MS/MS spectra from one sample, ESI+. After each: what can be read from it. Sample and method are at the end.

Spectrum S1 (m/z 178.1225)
strong (>30%): 119.0494 [C8H7O+ (C3H9N lost)] 178.1225 [C11H16NO+ (precursor)]
medium (5-30%): 91.0547 [C7H7+ (C4H9NO lost)] 137.0603 147.0437 161.0599 172.9528 174.9849 175.0279
weak (<5%): 105.0705 [C8H9+ (C3H7NO lost)]
-> The ion is C11H16NO+. (p = 1.00). RT 1.2 min.

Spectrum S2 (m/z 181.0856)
strong (>30%): 93.0703 [C7H9+ (C3H4O3 lost)] 95.0496 [C6H7O+ (C4H6O2 lost)] 99.0445 [C5H7O2+ (C5H6O lost)] 113.9639 123.0806 [C8H11O+ (C2H2O2 lost)] 125.0599 [C7H9O2+ (C3H4O lost)] 135.0805 [C9H11O+ (CH2O2 lost)] 137.0961 [C9H13O+ (CO2 lost)] 165.0910 181.0855 [C10H13O3+ (precursor)]
-> The ion is C10H13O3+. (p = 0.94). RT 1.5 min.

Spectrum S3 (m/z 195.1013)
strong (>30%): 89.0602 107.0858 [C8H11+ (C3H4O3 lost)] 149.0960 [C10H13O+ (CH2O2 lost)] 177.0909 [C11H13O2+ (H2O lost)] 195.1013 [C11H15O3+ (precursor)]
medium (5-30%): 99.0444 [C5H7O2+ (C6H8O lost)] 131.0856 [C10H11+ (CH2O2 + H2O lost)] 135.0441 [C8H7O2+ (C3H8O lost)] 135.0804 [C9H11O+ (C2H4O2 lost)] 151.0755 [C9H11O2+ (C2H4O lost)]
-> The ion is C11H15O3+. (p = 1.00). RT 1.4 min.

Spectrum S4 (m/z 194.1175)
strong (>30%): 89.0602 135.0440 [C8H7O2+ (C3H9N lost)] 194.1175 [C11H16NO2+ (precursor)]
medium (5-30%): 93.0703 [C7H9+] 107.0497 [C7H7O+ (C4H9NO lost)] 107.0857 [C8H11+ (C3H5NO2 lost)] 133.0859 135.0803 [C9H11O+ (C2H5NO lost)] 149.0960 [C10H13O+ (CH3NO lost)] 170.9731
-> The ion is C11H16NO2+. (p = 0.99). RT 1.2 min.

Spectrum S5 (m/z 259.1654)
strong (>30%): 114.0916 [C6H12NO+]
medium (5-30%): 96.0812 [C6H10N+] 115.0949 206.1170 [C12H16NO2+ (2 H2O + NH3 lost)] 224.1281 [C12H18NO3+ (H2O + NH3 lost)] 241.1545 [C12H21N2O3+ (H2O lost)] 259.1644 [C12H23N2O4+ (precursor)]
weak (<5%): 95.0495 111.0445 143.1067 [C8H15O2+]
-> C12H23N2O4+; most likely C12H22N2O4 as [M+H]+. No structure assigned. Class: Fatty Acyls. (p = 0.97). RT 1.5 min.
Structure candidates for C12H22N2O4 [M+H]+, most likely first: NC(=O)CCCCCNC(=O)CCCCC(=O)O (in silico) 15%; not listed 85%

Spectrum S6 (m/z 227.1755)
strong (>30%): 227.1752 [C12H23N2O2+ (precursor)]
medium (5-30%): 96.0812 [C6H10N+] 114.0916 [C6H12NO+] 209.1648 [C12H21N2O+ (H2O lost)]
weak (<5%): 79.0548 [C6H7+] 97.0845 100.1123 [C6H14N+] 113.1076 [C6H13N2+] 115.0949 210.1678
-> The ion is C12H23N2O2+. (p = 0.99). RT 1.2 min.

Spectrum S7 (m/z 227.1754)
strong (>30%): 100.1125 [C6H14N+] 209.1647 [C12H21N2O+ (H2O lost)] 227.1752 [C12H23N2O2+ (precursor)]
medium (5-30%): 96.0812 [C6H10N+] 101.1157 114.0916 [C6H12NO+] 210.1679
weak (<5%): 83.0861 [C6H11+] 103.0757 123.0806 [C8H11O+]
-> The ion is C12H23N2O2+. (p = 1.00). RT 1.3 min.

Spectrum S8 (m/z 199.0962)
strong (>30%): 95.0496 [C6H7O+] 102.0917 135.0805 [C9H11O+ (CH2O2 + H2O lost)] 163.0752 [C10H11O2+ (2 H2O lost)] 181.0858 [C10H13O3+ (H2O lost)]
medium (5-30%): 93.0704 [C7H9+] 99.0444 [C5H7O2+] 139.0754 [C8H11O2+ (C2H4O2 lost)] 140.0468 [C7H8O3+•] 153.0910 [C9H13O2+ (CH2O2 lost)]
-> C10H15O4+; most likely C10H14O4 as [M+H]+. No structure assigned. (p = 0.94). RT 1.3 min.

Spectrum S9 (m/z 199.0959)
strong (>30%): 102.0918 181.0858 [C10H13O3+ (H2O lost)]
medium (5-30%): 83.0497 [C5H7O+] 93.0703 [C7H9+] 95.0496 [C6H7O+] 99.0445 [C5H7O2+] 121.0650 [C8H9O+ (C2H6O3 lost)] 166.0625 [C9H10O3+•] 182.0895 199.0944 [C10H15O4+ (precursor)]
-> C10H15O4+; most likely C10H14O4 as [M+H]+. No structure assigned. (p = 0.92). RT 1.4 min.

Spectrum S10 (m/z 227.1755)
strong (>30%): 100.1125 [C6H14N+] 209.1676 227.1753 [C12H23N2O2+ (precursor)]
medium (5-30%): 96.0812 [C6H10N+] 103.0758 [C5H11O2+] 114.0916 [C6H12NO+] 123.0806 [C8H11O+] 165.0909 181.0492 209.1416 [C12H19NO2+•]
-> The ion is C12H23N2O2+. (p = 0.99). RT 1.4 min.
Structure candidates for C12H22N2O2 [M+H]+, most likely first: 1,8-diazacyclotetradecane-2,7-dione, O=C1CCCCC(=O)NCCCCCCN1 11%; not listed 89%

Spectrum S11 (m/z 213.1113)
strong (>30%): 107.0858 [C8H11+] 149.0962 [C10H13O+ (CH2O2 + H2O lost)] 151.0754 [C9H11O2+ (C2H6O2 lost)] 169.0859 [C9H13O3+ (C2H4O lost)] 177.0909 [C11H13O2+ (2 H2O lost)] 195.1015 [C11H15O3+ (H2O lost)] 213.1100 [C11H17O4+ (precursor)]
medium (5-30%): 123.0806 [C8H11O+ (C3H6O3 lost)] 131.0856 [C10H11+ (CH6O4 lost)] 153.0909 [C9H13O2+ (C2H4O2 lost)]
-> The ion is C11H17O4+. (p = 1.00). RT 1.4 min.

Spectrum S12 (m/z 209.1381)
strong (>30%): 75.0447 [C3H7O2+] 89.0603 [C4H9O2+] 133.0861 149.0596
medium (5-30%): 87.0447 [C4H7O2+] 95.0495 [C6H7O+] 105.0338 123.0806 [C8H11O+ (CH10O4 lost)] 149.0961 151.0755
-> The ion is C9H21O5+. (p = 0.94). RT 1.2 min.
Structure candidates for C9H20O5 [M+H]+, most likely first: COCCOCCOCCOCCO 46%; not listed 54%

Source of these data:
Source given for the study: environmental samples
Acquired on: Q Exactive
Study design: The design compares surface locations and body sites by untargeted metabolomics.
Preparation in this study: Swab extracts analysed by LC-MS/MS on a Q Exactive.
Sample: material: car surface swab; area: Driver
Data set: MS Human habitat Group 3
Tags: Human Habitats, Environmental Chemistry, GNPS, MS 2016
